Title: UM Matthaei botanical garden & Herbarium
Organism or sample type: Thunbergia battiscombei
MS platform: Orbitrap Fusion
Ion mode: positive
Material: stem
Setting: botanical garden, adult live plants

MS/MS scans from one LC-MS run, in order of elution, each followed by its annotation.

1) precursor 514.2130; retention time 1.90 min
81.0703, 5.8 (C6H9+) / 85.0288, 8.6 (C4H5O2+) / 95.0496, 2.0 / 109.0649, 28.2 (C7H9O+) / 127.0390, 2.8 / 137.0596, 80.9 (C8H9O2+) / 145.0494, 7.9 (C6H9O4+) / 155.0700, 100.0 (C8H11O3+) / 163.0603, 3.0 / 172.0967, 4.1 (C8H14NO3+)
Which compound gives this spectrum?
Likely formula C20H32O14 ([M+NH4]+, ion C20H36NO14+).
Chance of each structure for C20H32O14 [M+NH4]+: OCC1OC(OC2CC(O)C3C=COC(OC4OC(CO)C(O)C(O)C4O)C23)C(O)C(O)C1O: 0.10 | not listed: 0.90

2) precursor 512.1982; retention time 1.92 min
81.0339, 14.8 (C5H5O+) / 85.0288, 52.3 (C4H5O2+) / 97.0287, 10.8 (C5H5O2+) / 107.0493, 12.5 (C7H7O+) / 127.0389, 24.4 (C6H7O3+) / 135.0439, 24.6 (C8H7O2+) / 145.0493, 46.5 (C6H9O4+) / 153.0544, 100.0 (C8H9O3+) / 163.0599, 14.8 (C6H11O5+) / 171.0649, 18.5 (C8H11O4+)
What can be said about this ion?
Likely formula C20H30O14 ([M+NH4]+, ion C20H34NO14+).

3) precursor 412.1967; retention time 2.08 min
85.0288, 15.2 (C4H5O2+) / 127.0391, 6.6 (C6H7O3+) / 177.0538, 11.0 (C10H9O3+) / 187.1119, 10.9 (C13H15O+) / 191.1067, 29.1 (C12H15O2+) / 194.0808, 55.0 (C10H12NO3+) / 204.1382, 24.6 (C13H18NO+) / 233.1168, 100.0 (C14H17O3+) / 250.1432, 61.6 (C14H20NO3+) / 368.1327, 8.7
Which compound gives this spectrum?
Likely formula C20H29NO8 ([M+H]+, ion C20H30NO8+).

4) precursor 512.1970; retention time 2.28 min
81.0340, 15.3 (C5H5O+) / 85.0288, 56.5 (C4H5O2+) / 97.0287, 11.8 (C5H5O2+) / 107.0493, 13.0 (C7H7O+) / 127.0389, 25.1 (C6H7O3+) / 135.0439, 25.8 (C8H7O2+) / 145.0493, 53.5 (C6H9O4+) / 153.0544, 100.0 (C8H9O3+) / 163.0599, 14.0 (C6H11O5+) / 171.0649, 19.6 (C8H11O4+)
What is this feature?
Likely formula C20H30O14 ([M+NH4]+, ion C20H34NO14+).

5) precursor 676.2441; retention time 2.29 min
123.0439, 3.3 / 136.0756, 30.9 / 147.0437, 2.4 / 165.0544, 47.6 (C9H9O3+) / 182.0809, 100.0 (C9H12NO3+)
What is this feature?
Level 4: C29H42NO17+.

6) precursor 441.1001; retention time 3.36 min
192.0389, 12.8 (C8H9NaO4+•) / 193.0469, 12.0 (C8H10NaO4+) / 227.0530, 5.5 (C8H12NaO6+) / 271.0411, 5.1 / 336.9870, 1.6 / 337.0230, 2.1 / 355.0988, 9.1 / 379.0983, 1.7 / 397.1098, 58.4 (C16H22NaO10+ loss of CO2) / 441.0998, 100.0 (C17H22NaO12+ (precursor))
Best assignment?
Likely formula C17H22O12 ([M+Na]+, ion C17H22NaO12+). Likely class: Organooxygen compounds.
Chance of each structure for C17H22O12 [M+Na]+: COc1cc(O)cc(OC)c1OC1OC(COC(=O)CC(=O)O)C(O)C(O)C1O (in silico): 0.13 | COc1cc(OC2OC(COC(=O)CC(=O)O)C(O)C(O)C2O)cc(OC)c1O (in silico): 0.11 | not listed: 0.76

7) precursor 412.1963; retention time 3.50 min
85.0289, 17.2 (C4H5O2+) / 177.0544, 12.7 (C10H9O3+) / 187.1112, 8.8 (C13H15O+) / 191.1064, 28.5 (C12H15O2+) / 194.0809, 57.5 (C10H12NO3+) / 204.1380, 23.9 (C13H18NO+) / 233.1168, 100.0 (C14H17O3+) / 245.1168, 8.3 (C15H17O3+) / 250.1433, 63.4 (C14H20NO3+) / 412.2015, 9.3 (C20H30NO8+ (precursor))
Best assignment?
Likely formula C20H29NO8 ([M+H]+, ion C20H30NO8+). Likely class: Carboxylic acids and derivatives.

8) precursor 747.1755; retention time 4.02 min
153.0180, 60.2 (C7H5O4+) / 283.0595, 30.8 (C16H11O5+) / 297.0601, 13.2 (C13H13O8+) / 313.0701, 100.0 (C17H13O6+) / 337.0700, 45.5 (C19H13O6+) / 367.0810, 27.8 (C20H15O7+) / 379.0810, 20.5 (C21H15O7+) / 397.0906, 24.4 / 415.1016, 33.8 (C21H19O9+) / 433.1122, 32.4 (C21H21O10+)
Which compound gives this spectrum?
Likely formula C34H34O19 ([M+H]+, ion C34H35O19+). Likely class: Flavonoids.
Chance of each structure for C34H34O19 [M+H]+: O=C(OCC1OC(OC2C(c3c(O)cc4oc(-c5ccc(O)cc5)cc(=O)c4c3O)OC(CO)C(O)C2O)C(O)C(O)C1O)c1cc(O)c(O)c(O)c1 (in silico): 0.09 | O=C(OCC1OC(Oc2cc3oc(-c4ccc(O)cc4)cc(=O)c3c(O)c2C2OC(CO)C(O)C(O)C2O)C(O)C(O)C1O)c1cc(O)c(O)c(O)c1 (in silico): 0.06 | not listed: 0.85

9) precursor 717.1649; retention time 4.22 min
97.0287, 91.9 (C5H5O2+) / 153.0180, 19.8 (C7H5O4+) / 283.0596, 44.0 (C16H11O5+) / 313.0702, 100.0 (C17H13O6+) / 337.0700, 57.6 (C19H13O6+) / 367.0807, 42.4 (C20H15O7+) / 379.0805, 29.9 (C21H15O7+) / 397.0912, 33.2 (C21H17O8+) / 415.1017, 45.6 (C21H19O9+) / 433.1123, 37.1 (C21H21O10+)
What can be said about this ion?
Likely formula C33H32O18 ([M+H]+, ion C33H33O18+).
Chance of each structure for C33H32O18 [M+H]+: O=C(OCC1(O)COC(OC2C(c3c(O)cc4oc(-c5ccc(O)cc5)cc(=O)c4c3O)OC(CO)C(O)C2O)C1O)c1cc(O)c(O)c(O)c1 (in silico): 0.14 | not listed: 0.86

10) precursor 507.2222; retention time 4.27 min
105.0701, 77.1 (C8H9+) / 179.1063, 55.5 (C11H15O2+) / 257.1170, 29.6 (C16H17O3+) / 271.1688, 20.4 (C18H23O2+) / 277.1069, 20.7 (C15H17O5+) / 281.1530, 23.5 (C19H21O2+) / 285.1124, 23.4 (C17H17O4+) / 299.1637, 43.5 (C19H23O3+) / 327.1587, 63.5 (C20H23O4+) / 345.1690, 100.0 (C20H25O5+)
Which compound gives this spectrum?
Composition C26H35O10+; not identified further.

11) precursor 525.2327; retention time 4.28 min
105.0701, 76.5 (C8H9+) / 179.1066, 44.5 (C11H15O2+) / 239.1064, 30.8 (C16H15O2+) / 257.1170, 26.1 (C16H17O3+) / 277.1063, 28.8 / 281.1532, 42.4 (C19H21O2+) / 299.1640, 47.5 (C19H23O3+) / 309.1470, 20.9 / 327.1585, 76.5 (C20H23O4+) / 345.1694, 100.0 (C20H25O5+)
What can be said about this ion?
Composition C26H37O11+; not identified further.

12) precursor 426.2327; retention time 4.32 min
57.0343, 4.5 (C3H5O+) / 71.0497, 47.5 (C4H7O+) / 83.0496, 6.7 (C5H7O+) / 85.0288, 100.0 (C4H5O2+) / 111.0443, 4.9 (C6H7O2+) / 127.0389, 5.0 (C6H7O3+) / 129.0546, 71.5 (C6H9O3+) / 145.0496, 8.1 (C6H9O4+) / 147.0650, 31.0 (C6H11O4+) / 164.0915, 8.5 (C6H14NO4+)
Which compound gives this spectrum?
Likely formula C18H32O10 ([M+NH4]+, ion C18H36NO10+). Likely class: Fatty Acyls.
Chance of each structure for C18H32O10 [M+NH4]+: CCC=CCCOC1OC(COC2OC(C)C(O)C(O)C2O)C(O)C(O)C1O: 0.17 | not listed: 0.83

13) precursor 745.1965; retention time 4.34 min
151.0387, 100.0 (C8H7O3+) / 283.0593, 24.2 / 295.0819, 13.6 (C14H15O7+) / 313.0690, 90.6 / 337.0701, 33.5 (C19H13O6+) / 367.0806, 27.7 (C20H15O7+) / 379.0801, 20.1 / 397.0914, 24.7 (C21H17O8+) / 415.1015, 29.9 / 433.1129, 24.6 (C21H21O10+)
What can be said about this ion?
Likely formula C35H36O18 ([M+H]+, ion C35H37O18+).
Chance of each structure for C35H36O18 [M+H]+: COc1cc(C(=O)OCC2OC(OC3C(c4c(O)cc5oc(-c6ccc(O)cc6)cc(=O)c5c4O)OC(CO)C(O)C3O)C(O)C(O)C2O)ccc1O (in silico): 0.10 | not listed: 0.90

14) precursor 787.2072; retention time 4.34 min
161.0230, 9.8 (C9H5O3+) / 193.0493, 100.0 (C10H9O4+) / 283.0595, 12.4 (C16H11O5+) / 313.0702, 43.7 (C17H13O6+) / 337.0719, 16.6 (C19H13O6+) / 367.0804, 14.3 / 379.0796, 11.0 / 397.0901, 11.7 / 415.1017, 20.4 (C21H19O9+) / 433.1113, 17.7
Which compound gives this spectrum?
Likely formula C37H38O19 ([M+H]+, ion C37H39O19+). Likely class: Flavonoids.
Chance of each structure for C37H38O19 [M+H]+: 7-O-[6-(6-methoxycaffeoyl)glucosyl]isovitexin, COc1cc(O)c(O)cc1C=CC(=O)OCC1OC(Oc2cc3oc(-c4ccc(O)cc4)cc(=O)c3c(O)c2C2OC(CO)C(O)C(O)C2O)C(O)C(O)C1O: 0.13 | not listed: 0.87

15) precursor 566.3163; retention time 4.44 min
93.0702, 40.9 (C7H9+) / 107.0856, 47.9 (C8H11+) / 115.0390, 89.6 (C5H7O3+) / 133.0494, 100.0 (C5H9O4+) / 133.1010, 65.8 (C10H13+) / 145.1009, 61.9 (C11H13+) / 159.1166, 39.8 (C12H15+) / 201.1634, 62.2 (C15H21+) / 368.0838, 87.8 (C12H18NO12+) / 404.1049, 39.2
Annotation?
Composition C26H48NO12+; not identified further.

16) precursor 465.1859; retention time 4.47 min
122.0601, 56.6 (C7H8NO+) / 164.0704, 61.5 (C9H10NO2+) / 182.0809, 18.7 (C9H12NO3+) / 266.1016, 25.1 / 281.1280, 14.3 (C17H17N2O2+) / 285.1228, 39.8 (C16H17N2O3+) / 303.1331, 13.6 / 309.1225, 17.5 / 313.1177, 100.0 (C17H17N2O4+) / 327.1335, 20.6 (C18H19N2O4+)
What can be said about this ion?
Likely formula C22H28N2O9 ([M+H]+, ion C22H29N2O9+).

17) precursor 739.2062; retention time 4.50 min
283.0595, 11.2 (C16H11O5+) / 295.0591, 6.8 / 313.0701, 100.0 (C17H13O6+) / 337.0700, 32.6 / 361.0696, 9.2 / 379.0805, 75.1 (C21H15O7+) / 397.0907, 7.8 / 541.1326, 14.2 / 559.1437, 20.1 (C27H27O13+) / 577.1535, 10.9
What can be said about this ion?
Likely formula C33H38O19 ([M+H]+, ion C33H39O19+). Likely class: Flavonoids.

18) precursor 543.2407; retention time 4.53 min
190.9804, 1.1 / 207.1353, 1.3 / 243.0478, 1.4 / 245.0618, 5.1 / 277.1769, 35.2 (C15H26NaO3+) / 279.1925, 1.8 / 287.0375, 2.1 / 289.0525, 100.0 (C9H14NaO9+) / 499.2499, 5.4 / 543.2421, 51.9 (C24H40NaO12+ (precursor))
Identity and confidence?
Likely formula C24H40O12 ([M+Na]+, ion C24H40NaO12+).

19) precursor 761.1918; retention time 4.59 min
153.0181, 54.2 (C7H5O4+) / 171.0286, 7.3 (C7H7O5+) / 297.0782, 26.8 / 327.0857, 100.0 (C18H15O6+) / 351.0857, 44.2 (C20H15O6+) / 381.0961, 25.3 / 393.0962, 21.7 (C22H17O7+) / 411.1067, 25.3 (C22H19O8+) / 429.1172, 31.7 (C22H21O9+) / 447.1277, 24.1 (C22H23O10+)
Which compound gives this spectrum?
Likely formula C35H36O19 ([M+H]+, ion C35H37O19+).

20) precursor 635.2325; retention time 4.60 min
69.0341, 19.0 (C4H5O+) / 87.0444, 20.5 (C4H7O2+) / 97.0287, 21.5 (C5H5O2+) / 115.0390, 22.4 (C5H7O3+) / 137.0595, 100.0 (C8H9O2+) / 175.0751, 64.6 (C11H11O2+) / 199.0749, 20.1 (C13H11O2+) / 291.1011, 23.1 (C19H15O3+) / 311.1273, 44.0 (C19H19O4+) / 323.1273, 38.6 (C20H19O4+)
What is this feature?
Composition C31H39O14+; not identified further.

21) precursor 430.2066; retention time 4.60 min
85.0288, 26.2 (C4H5O2+) / 97.0288, 7.3 (C5H5O2+) / 127.0388, 11.1 (C6H7O3+) / 145.0493, 15.3 (C6H9O4+) / 149.0596, 7.4 (C9H9O2+) / 180.0863, 6.9 (C6H14NO5+) / 195.0649, 100.0 (C10H11O4+) / 205.1219, 45.5 (C13H17O2+) / 233.1168, 61.2 (C14H17O3+) / 251.1271, 20.1 (C14H19O4+)
What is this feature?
Likely formula C20H28O9 ([M+NH4]+, ion C20H32NO9+).

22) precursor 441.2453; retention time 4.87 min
74.9666, 0.8 / 165.0906, 3.0 (C10H13O2+) / 184.2285, 0.8 / 201.0365, 10.4 (C6H10NaO6+) / 203.0517, 6.7 / 219.0225, 0.8 / 261.1823, 3.8 (C15H26NaO2+) / 263.1977, 14.0 (C15H28NaO2+) / 311.9572, 0.8 / 441.2454, 100.0 (C21H38NaO8+ (precursor))
Annotation?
Likely formula C21H38O8 ([M+Na]+, ion C21H38NaO8+).

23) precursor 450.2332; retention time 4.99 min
95.0858, 9.4 (C7H11+) / 121.0649, 17.3 (C8H9O+) / 139.0752, 9.7 (C8H11O2+) / 189.1271, 11.4 (C13H17O+) / 193.1222, 11.8 (C12H17O2+) / 207.1376, 16.9 (C13H19O2+) / 211.1326, 10.3 (C12H19O3+) / 217.1219, 66.2 (C14H17O2+) / 235.1325, 100.0 (C14H19O3+) / 253.1428, 54.3 (C14H21O4+)
Which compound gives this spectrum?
Likely formula C20H32O10 ([M+NH4]+, ion C20H36NO10+).

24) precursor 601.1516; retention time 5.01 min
349.0664, 12.2 / 379.0744, 10.2 / 383.1454, 88.2 / 433.0844, 8.2 / 451.0993, 59.6 / 469.1102, 73.9 (C18H21F3KN4O5+) / 481.1031, 9.0 (C19H23FKN2O9+) / 557.1979, 18.3 / 583.1312, 6.8 / 601.1491, 100.0 (C23H29F3KN4O9+ (precursor))
Best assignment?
Formula only (level 4): C23H29F3N4O9, [M+K]+.

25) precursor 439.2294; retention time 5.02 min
107.0857, 3.9 (C8H11+) / 133.1010, 39.4 (C10H13+) / 137.0958, 21.6 (C9H13O+) / 149.1320, 4.5 (C11H17+) / 173.1325, 2.6 (C13H17+) / 191.1427, 25.9 (C13H19O+) / 203.0520, 7.3 (C6H12NaO6+) / 259.1649, 3.6 / 261.1821, 16.1 (C15H26NaO2+) / 439.2296, 100.0 (C21H36NaO8+ (precursor))
Annotation?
Likely formula C21H36O8 ([M+Na]+, ion C21H36NaO8+).

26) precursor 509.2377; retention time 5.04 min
179.1064, 57.9 (C11H15O2+) / 209.0958, 35.6 (C15H13O+) / 231.1375, 33.7 (C15H19O2+) / 241.1218, 100.0 (C16H17O2+) / 251.1426, 40.3 (C18H19O+) / 273.1843, 40.2 (C18H25O2+) / 283.1687, 51.9 (C19H23O2+) / 301.1792, 45.4 (C19H25O3+) / 329.1740, 67.3 / 347.1846, 63.0 (C20H27O5+)
What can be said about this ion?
Composition C26H37O10+; not identified further.

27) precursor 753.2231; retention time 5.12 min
297.0754, 11.3 (C17H13O5+) / 327.0858, 100.0 (C18H15O6+) / 351.0857, 39.7 (C20H15O6+) / 375.0858, 7.6 (C22H15O6+) / 393.0964, 80.8 (C22H17O7+) / 411.1059, 7.4 / 429.1181, 8.3 (C22H21O9+) / 555.1473, 17.2 / 573.1607, 26.2 (C28H29O13+) / 591.1696, 12.6
Which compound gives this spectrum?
Composition C34H41O19+; not identified further. Likely class: Flavonoids.

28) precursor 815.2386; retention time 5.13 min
175.0388, 13.3 (C10H7O3+) / 207.0649, 100.0 (C11H11O4+) / 297.0752, 14.2 (C17H13O5+) / 327.0858, 34.3 (C18H15O6+) / 351.0868, 16.6 (C20H15O6+) / 381.0961, 11.6 / 393.0961, 10.1 (C22H17O7+) / 411.1068, 10.3 (C22H19O8+) / 429.1173, 15.4 (C22H21O9+) / 447.1281, 11.6 (C22H23O10+)
Which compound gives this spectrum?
Likely formula C39H42O19 ([M+H]+, ion C39H43O19+).
Chance of each structure for C39H42O19 [M+H]+: Spinosin 6'''-(E)-sinapoyl ester, COc1cc(C=CC(=O)OCC2OC(OC3C(c4c(OC)cc5oc(-c6ccc(O)cc6)cc(=O)c5c4O)OC(CO)C(O)C3O)C(O)C(O)C2O)cc(OC)c1O: 0.24 | not listed: 0.76

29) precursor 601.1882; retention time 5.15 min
335.1237, 1.8 / 353.1348, 4.6 / 383.1458, 100.0 (C20H24NaO6+) / 401.1545, 1.5 / 509.1760, 1.9 / 515.1879, 1.5 / 527.1885, 2.6 / 539.1905, 2.2 / 557.1987, 25.6 (C27H34NaO11+ loss of CO2) / 601.1882, 51.5 (C28H34NaO13+ (precursor))
Best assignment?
Likely formula C28H34O13 ([M+Na]+, ion C28H34NaO13+).

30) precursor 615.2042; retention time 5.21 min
271.0420, 2.8 (C9H12NaO8+) / 337.1410, 3.0 (C19H22NaO4+) / 345.1678, 3.0 (C18H26NaO5+) / 349.1399, 2.8 / 367.1511, 44.8 (C20H24NaO5+) / 523.1941, 6.9 (C27H32NaO9+ loss of C2H4O4) / 529.2039, 7.9 (C26H34NaO10+ loss of C3H2O3) / 541.2024, 3.1 / 571.2142, 43.9 (C28H36NaO11+ loss of CO2) / 615.2042, 100.0 (C29H36NaO13+ (precursor))
What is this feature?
Likely formula C29H36O13 ([M+Na]+, ion C29H36NaO13+).

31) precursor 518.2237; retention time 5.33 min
85.0288, 38.2 (C4H5O2+) / 97.0288, 12.9 (C5H5O2+) / 103.0392, 47.5 (C4H7O3+) / 127.0389, 93.5 (C6H7O3+) / 145.0494, 100.0 (C6H9O4+) / 163.0599, 59.4 (C6H11O5+) / 187.0599, 9.9 (C8H11O5+) / 195.1016, 19.3 / 271.0802, 18.0 / 289.0923, 11.9 (C12H17O8+)
Best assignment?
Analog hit: 2-(hydroxymethyl)-6-[[3,4,5-trihydroxy-6-(4-prop-2-enylphenoxy)oxan-2-yl]methoxy]oxane-3,4,5-triol | C=CCc1ccc(OC2OC(COC3OC(CO)C(O)C(O)C3O)C(O)C(O)C2O)cc1 | [M+NH4]+ | delta +42.0106 | +C2H2O. That gives C23H32O12 ([M+NH4]+). The scaffold is a hypothesis.

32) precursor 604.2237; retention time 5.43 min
69.0343, 20.2 (C4H5O+) / 85.0289, 57.8 (C4H5O2+) / 97.0288, 47.7 (C5H5O2+) / 105.0185, 85.6 (C3H5O4+) / 109.0285, 22.0 (C6H5O2+) / 115.0390, 25.4 (C5H7O3+) / 127.0389, 100.0 (C6H7O3+) / 145.0493, 68.3 (C6H9O4+) / 189.0910, 18.1 (C12H13O2+) / 231.0495, 49.0 (C9H11O7+)
Which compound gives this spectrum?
Likely formula C26H34O15 ([M+NH4]+, ion C26H38NO15+).

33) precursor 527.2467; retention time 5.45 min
201.0390, 7.0 (C8H9O6+) / 245.0626, 5.3 (C8H14NaO7+) / 279.1932, 5.8 (C15H28NaO3+) / 287.0359, 5.6 / 289.0525, 76.0 (C9H14NaO9+) / 441.2443, 5.7 / 465.2448, 9.3 / 483.2546, 30.6 / 509.2348, 21.4 (C24H38NaO10+ loss of H2O) / 527.2452, 100.0 (C24H40NaO11+ (precursor))
Annotation?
Composition C24H40NaO11+; not identified further.

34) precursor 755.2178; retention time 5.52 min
97.0287, 36.3 (C5H5O2+) / 167.0336, 27.0 (C8H7O4+) / 177.0543, 100.0 (C10H9O3+) / 245.0804, 21.6 (C14H13O4+) / 291.0859, 25.2 (C15H15O6+) / 297.0752, 30.6 (C17H13O5+) / 327.0858, 58.3 (C18H15O6+) / 351.0855, 33.7 / 381.0957, 22.4 / 429.1173, 30.1 (C22H21O9+)
Best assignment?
Likely formula C37H38O17 ([M+H]+, ion C37H39O17+).
Chance of each structure for C37H38O17 [M+H]+: COc1cc(C=CC(=O)OCC2(O)COC(OC3C(c4c(OC)cc5oc(-c6ccc(O)cc6)cc(=O)c5c4O)OC(CO)C(O)C3O)C2O)ccc1O (in silico): 0.21 | not listed: 0.79

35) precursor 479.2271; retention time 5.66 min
107.0857, 27.8 (C8H11+) / 179.1064, 55.7 (C11H15O2+) / 231.1377, 30.7 (C15H19O2+) / 241.1219, 100.0 (C16H17O2+) / 251.1425, 36.8 (C18H19O+) / 273.1846, 43.6 (C18H25O2+) / 283.1688, 53.6 (C19H23O2+) / 301.1793, 44.0 (C19H25O3+) / 329.1741, 78.3 (C20H25O4+) / 347.1845, 66.4
What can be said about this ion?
Composition C25H35O9+; not identified further.

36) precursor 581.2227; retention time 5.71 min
97.0286, 6.5 (C5H5O2+) / 257.1165, 7.9 (C16H17O3+) / 285.1117, 6.5 (C17H17O4+) / 285.1479, 6.0 (C18H21O3+) / 299.1638, 18.0 (C19H23O3+) / 327.1578, 13.2 / 337.1053, 6.2 / 345.1702, 6.5 (C20H25O5+) / 363.1795, 100.0 (C20H27O6+) / 363.2260, 4.8
Identity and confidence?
Composition C28H37O13+; not identified further.

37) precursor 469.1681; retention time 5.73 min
221.1146, 27.5 (C11H18NaO3+) / 227.0516, 3.2 / 259.0918, 2.0 / 271.0418, 6.6 (C9H12NaO8+) / 287.0348, 2.1 / 289.0513, 5.4 / 310.2317, 2.0 / 383.1679, 9.2 (C17H28NaO8+ loss of C3H2O3) / 425.1774, 41.2 (C19H30NaO9+ loss of CO2) / 469.1674, 100.0 (C20H30NaO11+ (precursor))
Best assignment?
Likely formula C20H30O11 ([M+Na]+, ion C20H30NaO11+).

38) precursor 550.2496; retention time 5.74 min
85.0292, 11.2 (C4H5O2+) / 93.0702, 97.9 (C7H9+) / 97.0289, 13.7 (C5H5O2+) / 105.0184, 12.3 (C3H5O4+) / 107.0857, 100.0 (C8H11+) / 127.0390, 20.6 (C6H7O3+) / 135.1167, 83.9 (C10H15+) / 145.0495, 19.7 (C6H9O4+) / 231.0499, 10.0 (C9H11O7+) / 337.0785, 20.9
Best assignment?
Likely formula C24H36O13 ([M+NH4]+, ion C24H40NO13+). Likely class: Prenol lipids.

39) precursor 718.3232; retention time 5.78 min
70.0657, 100.0 (C4H8N+) / 120.0808, 44.8 (C8H10N+) / 217.1332, 82.5 (C13H17N2O+) / 243.1124, 50.2 (C14H15N2O2+) / 245.1280, 74.9 (C14H17N2O2+) / 271.1070, 34.4 / 293.1279, 63.1 (C18H17N2O2+) / 329.1493, 32.4 (C18H21N2O4+) / 426.2015, 78.0 (C23H28N3O5+) / 599.2471, 20.9
What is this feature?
Likely formula C41H43N5O7 ([M+H]+, ion C41H44N5O7+).

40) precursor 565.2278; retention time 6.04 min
97.0287, 61.5 (C5H5O2+) / 179.1064, 41.5 (C11H15O2+) / 201.0391, 31.2 (C8H9O6+) / 241.1218, 81.2 (C16H17O2+) / 251.1426, 33.5 (C18H19O+) / 273.1844, 33.8 (C18H25O2+) / 283.1687, 50.6 (C19H23O2+) / 301.1793, 46.4 (C19H25O3+) / 329.1741, 72.7 (C20H25O4+) / 347.1847, 100.0 (C20H27O5+)
Identity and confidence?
Likely formula C28H36O12 ([M+H]+, ion C28H37O12+).

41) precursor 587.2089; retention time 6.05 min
119.0105, 2.6 / 180.0396, 3.3 / 223.0208, 6.6 (C8H8NaO6+) / 241.0315, 9.0 (C8H10NaO7+) / 369.1666, 100.0 (C20H26NaO5+) / 483.1978, 1.7 / 501.2073, 2.7 / 525.2070, 4.3 / 543.2194, 23.9 (C27H36NaO10+ loss of CO2) / 587.2089, 75.9 (C28H36NaO12+ (precursor))
Annotation?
Likely formula C28H36O12 ([M+Na]+, ion C28H36NaO12+).
